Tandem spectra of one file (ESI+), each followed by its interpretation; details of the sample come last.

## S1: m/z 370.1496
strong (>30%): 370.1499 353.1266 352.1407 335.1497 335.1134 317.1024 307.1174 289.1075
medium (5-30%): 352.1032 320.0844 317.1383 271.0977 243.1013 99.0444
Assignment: Composition C17H24NO8+; not identified further. Retention time: 200 s.
Fragment ions: 370.1499 C17H24NO8+ (precursor); 352.1407 C17H22NO7+ (H2O lost); 335.1134 C17H19O7+ (H2O + NH3 lost); 317.1024 C17H17O6+ (2 H2O + NH3 lost); 289.1075 C16H17O5+ (CH7NO3 lost); 271.0977 C16H15O4+ (CH9NO4 lost); 243.1013 C15H15O3+; 99.0444 C5H7O2+

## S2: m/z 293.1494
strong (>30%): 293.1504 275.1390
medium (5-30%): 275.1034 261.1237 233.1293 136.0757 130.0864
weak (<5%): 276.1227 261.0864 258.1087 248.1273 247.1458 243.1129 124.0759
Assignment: Composition C15H21N2O4+; not identified further. Retention time: 200 s.
Fragment ions: 293.1504 C15H21N2O4+ (precursor); 275.1390 C15H19N2O3+ (H2O lost); 261.1237 C14H17N2O3+ (CH4O lost); 243.1129 C14H15N2O2+ (CH6O2 lost); 233.1293 C13H17N2O2+ (C2H4O2 lost); 136.0757 C8H10NO+; 130.0864 C6H12NO2+; 124.0759 C7H10NO+

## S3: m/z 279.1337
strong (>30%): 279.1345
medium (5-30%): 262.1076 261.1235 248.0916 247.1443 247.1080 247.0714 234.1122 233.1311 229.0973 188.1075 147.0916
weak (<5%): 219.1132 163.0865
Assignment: Composition C14H19N2O4+; not identified further. Retention time: 201 s.
Fragment ions: 279.1345 C14H19N2O4+ (precursor); 262.1076 C14H16NO4+ (NH3 lost); 261.1235 C14H17N2O3+ (H2O lost); 248.0916 C13H14NO4+ (CH5N lost); 247.1080 C13H15N2O3+ (CH4O lost); 234.1122 C13H16NO3+ (CH3NO lost); 229.0973 C13H13N2O2+ (CH6O2 lost); 219.1132 C12H15N2O2+ (C2H4O2 lost); 188.1075 C12H14NO+ (C2H5NO3 lost); 163.0865 C9H11N2O+; 147.0916 C9H11N2+

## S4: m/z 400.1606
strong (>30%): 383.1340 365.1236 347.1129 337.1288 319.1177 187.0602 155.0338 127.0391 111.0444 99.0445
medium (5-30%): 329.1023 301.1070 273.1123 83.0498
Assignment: Likely formula C18H22O9 ([M+NH4]+, ion C18H26NO9+). Retention time: 201 s.
Fragment ions: 383.1340 C18H23O9+ (NH3 lost); 365.1236 C18H21O8+ (H2O + NH3 lost); 347.1129 C18H19O7+ (2 H2O + NH3 lost); 337.1288 C17H21O7+ (CH5NO2 lost); 329.1023 C18H17O6+ (H9NO3 lost); 319.1177 C17H19O6+ (CH7NO3 lost); 301.1070 C17H17O5+ (CH9NO4 lost); 273.1123 C16H17O4+; 187.0602 C8H11O5+; 155.0338 C7H7O4+; 127.0391 C6H7O3+; 111.0444 C6H7O2+; 99.0445 C5H7O2+; 83.0498 C5H7O+

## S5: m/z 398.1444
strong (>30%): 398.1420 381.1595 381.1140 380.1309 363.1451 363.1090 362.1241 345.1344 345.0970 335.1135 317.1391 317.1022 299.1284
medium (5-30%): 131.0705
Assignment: Composition C18H24NO9+; not identified further. Retention time: 202 s.
Fragment ions: 398.1420 C18H24NO9+ (precursor); 363.1090 C18H19O8+ (H2O + NH3 lost); 362.1241 C18H20NO7+ (2 H2O lost); 345.0970 C18H17O7+ (2 H2O + NH3 lost); 335.1135 C17H19O7+ (CH5NO2 lost); 317.1022 C17H17O6+ (CH7NO3 lost); 131.0705 C6H11O3+

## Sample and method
Source given for the study: environmental samples
Instrument: Q Exactive
Preparation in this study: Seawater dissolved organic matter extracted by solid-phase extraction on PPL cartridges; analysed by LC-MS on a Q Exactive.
Material: seawater dissolved organic matter
Extract: solid-phase extraction, PPL cartridge
Setting: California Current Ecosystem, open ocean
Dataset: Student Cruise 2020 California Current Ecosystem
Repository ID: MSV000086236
